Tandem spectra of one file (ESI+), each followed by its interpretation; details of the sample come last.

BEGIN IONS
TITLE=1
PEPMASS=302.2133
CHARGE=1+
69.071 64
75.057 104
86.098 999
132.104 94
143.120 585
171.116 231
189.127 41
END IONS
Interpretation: Unassigned. Retention time: 4.1 min.

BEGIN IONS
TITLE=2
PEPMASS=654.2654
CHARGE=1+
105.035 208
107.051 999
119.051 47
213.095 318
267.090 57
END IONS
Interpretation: Unknown. Retention time: 6.1 min.

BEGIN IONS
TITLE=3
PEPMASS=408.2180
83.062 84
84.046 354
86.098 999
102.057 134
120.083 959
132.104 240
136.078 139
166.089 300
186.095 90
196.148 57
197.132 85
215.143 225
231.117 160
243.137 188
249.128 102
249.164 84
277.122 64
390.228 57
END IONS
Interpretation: No confident match or formula. Retention time: 4.3 min.

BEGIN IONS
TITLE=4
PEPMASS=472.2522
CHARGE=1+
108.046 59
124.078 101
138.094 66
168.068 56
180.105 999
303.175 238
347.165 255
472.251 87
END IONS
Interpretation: Unassigned. Retention time: 5.0 min.

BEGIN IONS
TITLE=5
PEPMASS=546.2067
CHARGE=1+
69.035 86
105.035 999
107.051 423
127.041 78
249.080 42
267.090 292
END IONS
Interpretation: No annotation. Retention time: 5.5 min.

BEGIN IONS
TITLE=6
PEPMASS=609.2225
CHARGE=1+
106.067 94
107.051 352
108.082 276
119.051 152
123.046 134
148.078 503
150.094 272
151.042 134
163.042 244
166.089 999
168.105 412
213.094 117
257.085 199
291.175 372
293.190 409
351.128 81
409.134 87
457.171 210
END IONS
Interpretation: Best formula C33H34F2N2O5S as [M+H]+; not identified further. Retention time: 5.7 min.
Peak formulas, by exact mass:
- 168.105 C9H13FN2+•
- 166.089 C6H16NO2S+
- 150.094 C6H16NOS+
- 123.046 C4H8FO3+
- 119.051 C5H8FO2+
- 108.082 C4H11FNO+
- 107.051 C4H8FO2+
- 106.067 C4H9FNO+

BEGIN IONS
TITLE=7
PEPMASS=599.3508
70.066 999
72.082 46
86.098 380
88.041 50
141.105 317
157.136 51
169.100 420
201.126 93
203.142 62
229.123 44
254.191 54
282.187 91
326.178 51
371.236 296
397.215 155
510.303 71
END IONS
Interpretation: Not annotated. Retention time: 4.3 min.

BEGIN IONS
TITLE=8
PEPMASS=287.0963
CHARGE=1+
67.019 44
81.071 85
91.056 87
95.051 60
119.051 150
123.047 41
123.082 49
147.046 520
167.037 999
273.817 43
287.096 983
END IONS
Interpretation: Not annotated. Retention time: 5.4 min.

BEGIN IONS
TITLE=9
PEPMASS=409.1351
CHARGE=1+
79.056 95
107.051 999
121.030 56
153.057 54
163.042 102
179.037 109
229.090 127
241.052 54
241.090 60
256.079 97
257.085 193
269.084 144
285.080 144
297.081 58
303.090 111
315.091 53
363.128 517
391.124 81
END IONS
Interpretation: Best formula C20H19F3N2O4 as [M+H]+; not identified further. Retention time: 5.2 min.
Peak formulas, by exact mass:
- 391.124 C20H18F3N2O3+ loss of H2O
- 363.128 C19H19F2NO4+•
- 303.090 C16H14FNO4+•
- 121.030 C4H6FO3+
- 107.051 C4H8FO2+
- 79.056 C3H8FO+

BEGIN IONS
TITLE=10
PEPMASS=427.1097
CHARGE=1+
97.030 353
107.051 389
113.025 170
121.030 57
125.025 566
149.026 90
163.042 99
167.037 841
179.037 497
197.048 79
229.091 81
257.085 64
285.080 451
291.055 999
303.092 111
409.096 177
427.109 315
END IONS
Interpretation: Level 4: C15H13F3N8O4 | [M+H]+. Retention time: 5.1 min.
Peak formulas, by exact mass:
- 427.109 precursor
- 409.096 C15H12F3N8O3+ loss of H2O
- 121.030 C4H6FO3+
- 107.051 C4H8FO2+
- 97.030 C2H6FO3+

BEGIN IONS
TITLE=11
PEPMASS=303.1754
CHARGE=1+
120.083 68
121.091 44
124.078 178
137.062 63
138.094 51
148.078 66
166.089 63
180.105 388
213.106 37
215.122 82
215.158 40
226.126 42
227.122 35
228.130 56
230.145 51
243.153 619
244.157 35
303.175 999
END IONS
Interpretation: Not annotated. Retention time: 5.7 min.

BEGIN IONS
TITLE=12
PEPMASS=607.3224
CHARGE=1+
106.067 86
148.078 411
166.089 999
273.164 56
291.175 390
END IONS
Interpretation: Not annotated. Retention time: 5.6 min.

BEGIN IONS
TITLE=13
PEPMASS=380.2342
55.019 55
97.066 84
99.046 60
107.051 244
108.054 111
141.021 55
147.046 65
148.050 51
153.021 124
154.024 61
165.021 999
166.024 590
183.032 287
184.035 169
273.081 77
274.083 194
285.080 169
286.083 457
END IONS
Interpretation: Unknown. Retention time: 5.8 min.

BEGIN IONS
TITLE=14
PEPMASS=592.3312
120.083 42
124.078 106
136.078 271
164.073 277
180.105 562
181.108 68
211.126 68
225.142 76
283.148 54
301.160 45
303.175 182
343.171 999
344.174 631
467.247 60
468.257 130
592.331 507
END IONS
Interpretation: Not annotated. Retention time: 6.2 min.

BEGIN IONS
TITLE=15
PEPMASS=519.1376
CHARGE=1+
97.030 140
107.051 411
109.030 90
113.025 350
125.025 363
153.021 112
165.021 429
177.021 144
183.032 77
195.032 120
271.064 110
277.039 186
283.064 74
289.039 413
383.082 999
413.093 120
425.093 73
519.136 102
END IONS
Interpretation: Unknown. Retention time: 5.7 min.

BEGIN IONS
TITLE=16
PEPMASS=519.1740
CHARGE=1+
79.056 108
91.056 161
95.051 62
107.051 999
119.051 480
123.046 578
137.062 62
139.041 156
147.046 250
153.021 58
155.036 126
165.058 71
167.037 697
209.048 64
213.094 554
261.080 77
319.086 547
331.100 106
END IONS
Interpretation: No confident match or formula. Retention time: 5.3 min.

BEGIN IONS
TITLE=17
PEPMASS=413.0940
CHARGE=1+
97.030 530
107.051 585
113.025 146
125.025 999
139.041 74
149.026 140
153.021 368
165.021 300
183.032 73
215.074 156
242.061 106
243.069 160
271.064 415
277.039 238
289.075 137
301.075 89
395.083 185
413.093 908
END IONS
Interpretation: Formula C14H11F3N8O4 ([M+H]+), rings plus double bonds: 12. No structure assigned. Retention time: 4.6 min.
Peak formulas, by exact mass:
- 413.093 precursor
- 395.083 C14H10F3N8O3+ loss of H2O
- 107.051 C4H8FO2+
- 97.030 C2H6FO3+

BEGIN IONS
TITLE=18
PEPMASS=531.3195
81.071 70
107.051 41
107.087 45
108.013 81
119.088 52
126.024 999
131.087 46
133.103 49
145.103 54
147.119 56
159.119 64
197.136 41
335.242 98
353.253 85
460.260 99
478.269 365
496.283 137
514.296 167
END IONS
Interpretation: No confident match or formula. Retention time: 5.0 min.

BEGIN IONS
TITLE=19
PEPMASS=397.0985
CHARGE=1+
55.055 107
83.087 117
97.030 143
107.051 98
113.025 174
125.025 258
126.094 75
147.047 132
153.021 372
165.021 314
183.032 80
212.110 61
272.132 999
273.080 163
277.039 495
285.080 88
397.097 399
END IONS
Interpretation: No annotation. Retention time: 5.2 min.

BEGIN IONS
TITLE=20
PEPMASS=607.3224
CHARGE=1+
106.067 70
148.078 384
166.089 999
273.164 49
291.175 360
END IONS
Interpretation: Not annotated. Retention time: 5.6 min.

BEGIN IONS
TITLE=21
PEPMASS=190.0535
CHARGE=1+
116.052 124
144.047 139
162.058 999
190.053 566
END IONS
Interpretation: C7H12NO3S+; most likely C7H11NO3S as [M+H]+. No structure assigned. Likely class: Carboxylic acids and derivatives. Estimated probability 0.97. Retention time: 4.7 min.
Peak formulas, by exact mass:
- 190.053 precursor
- 162.058 C6H12NO2S+ loss of CO
- 144.047 C6H10NOS+ loss of CH2O2
- 116.052 C5H10NS+ loss of C2H2O3
Candidates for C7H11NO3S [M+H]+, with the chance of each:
- 11% CC(NC1CCSC1=O)C(=O)O
- 10% CC1(C)SCC(C(=O)O)N1C=O
- 5% 3-[formyl(methyl)amino]thiolane-3-carboxylic acid, CN(C=O)C1(C(=O)O)CCSC1
- 4% 3-formyl-5,5-dimethyl-1,3-thiazolidine-4-carboxylic acid, CC1(C)SCN(C=O)C1C(=O)O
- 4% 6,6-dimethyl-5-oxothiomorpholine-3-carboxylic acid, CC1(C)SCC(C(=O)O)NC1=O
- 66% not listed

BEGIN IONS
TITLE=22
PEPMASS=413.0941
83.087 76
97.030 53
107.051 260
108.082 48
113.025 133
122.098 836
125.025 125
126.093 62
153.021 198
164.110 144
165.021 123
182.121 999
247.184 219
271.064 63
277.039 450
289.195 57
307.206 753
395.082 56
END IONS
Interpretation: No annotation. Retention time: 4.5 min.

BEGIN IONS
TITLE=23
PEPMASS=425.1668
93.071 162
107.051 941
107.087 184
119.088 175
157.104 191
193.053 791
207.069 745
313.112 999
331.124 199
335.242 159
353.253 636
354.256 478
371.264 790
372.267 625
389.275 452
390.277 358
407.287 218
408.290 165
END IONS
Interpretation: No confident match or formula. Retention time: 5.9 min.

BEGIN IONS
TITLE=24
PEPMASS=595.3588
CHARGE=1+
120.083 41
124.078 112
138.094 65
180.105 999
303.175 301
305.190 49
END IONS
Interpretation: Not annotated. Retention time: 6.3 min.

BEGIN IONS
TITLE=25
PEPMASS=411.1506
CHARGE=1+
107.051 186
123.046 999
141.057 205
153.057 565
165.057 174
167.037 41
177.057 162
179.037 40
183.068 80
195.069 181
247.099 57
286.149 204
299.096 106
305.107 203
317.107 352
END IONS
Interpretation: Unknown. Retention time: 6.3 min.

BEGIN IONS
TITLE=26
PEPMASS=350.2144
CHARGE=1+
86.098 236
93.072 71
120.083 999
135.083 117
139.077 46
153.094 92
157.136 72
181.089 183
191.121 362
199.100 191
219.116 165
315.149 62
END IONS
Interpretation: Not annotated. Retention time: 4.3 min.

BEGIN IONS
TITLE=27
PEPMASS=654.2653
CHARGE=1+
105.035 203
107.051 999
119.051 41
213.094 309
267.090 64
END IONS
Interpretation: Not annotated. Retention time: 6.0 min.

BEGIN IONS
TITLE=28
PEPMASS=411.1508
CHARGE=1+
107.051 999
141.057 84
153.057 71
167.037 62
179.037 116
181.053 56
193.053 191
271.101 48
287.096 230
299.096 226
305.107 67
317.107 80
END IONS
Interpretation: Not annotated. Retention time: 6.0 min.

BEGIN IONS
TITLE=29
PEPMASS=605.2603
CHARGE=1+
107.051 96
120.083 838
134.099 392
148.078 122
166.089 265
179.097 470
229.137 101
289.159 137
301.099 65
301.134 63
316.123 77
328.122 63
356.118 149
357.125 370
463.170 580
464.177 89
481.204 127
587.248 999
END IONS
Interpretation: Level 4: C31H31F3N8O2 | [M+H]+. Retention time: 5.9 min.
Peak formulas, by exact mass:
- 587.248 C31H30F3N8O+ loss of H2O
- 316.123 C20H15FN3+
- 179.097 C10H12FN2+
- 148.078 C6H11FNO2+
- 134.099 C6H13FNO+
- 120.083 C5H11FNO+
- 107.051 C4H8FO2+

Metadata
Species: Mus musculus
MS platform: Q Exactive
Data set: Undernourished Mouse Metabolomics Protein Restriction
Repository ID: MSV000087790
